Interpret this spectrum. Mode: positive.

{"spectrum_id": "F1", "precursor": 346.2231, "charge_state": "1+", "mz": [74.0965,97.0651,99.0443,109.0651,123.0806,125.0598,127.0753,165.0911,179.1063,183.1015,185.0808,197.1170,293.1748,311.1492], "RelativeIntensity": [288,213,102,97,98,135,112,154,88,999,206,99,102,140], "ann": ["","C6H9O+","C5H7O2+","C7H9O+","C8H11O+","C7H9O2+","C7H11O2+","C10H13O2+ loss of C7H19NO4","C11H15O2+ loss of C6H17NO4","C10H15O3+ loss of C7H17NO3","C9H13O4+ loss of C8H19NO2","C11H17O3+ loss of C6H15NO3","C17H25O4+ loss of 2 H2O + NH3",""]}
Ion formula C17H32NO6+; adduct and structure open. (p = 0.98). RT = 3.8 min

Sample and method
Source given for the study: Cyanobacteria
Mass spectrometer: Q Exactive
Study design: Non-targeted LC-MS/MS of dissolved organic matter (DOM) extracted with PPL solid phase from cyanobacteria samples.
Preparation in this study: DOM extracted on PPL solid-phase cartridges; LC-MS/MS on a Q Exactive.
Material: dissolved organic matter PPL extract
Extract: PPL solid phase extraction
Title: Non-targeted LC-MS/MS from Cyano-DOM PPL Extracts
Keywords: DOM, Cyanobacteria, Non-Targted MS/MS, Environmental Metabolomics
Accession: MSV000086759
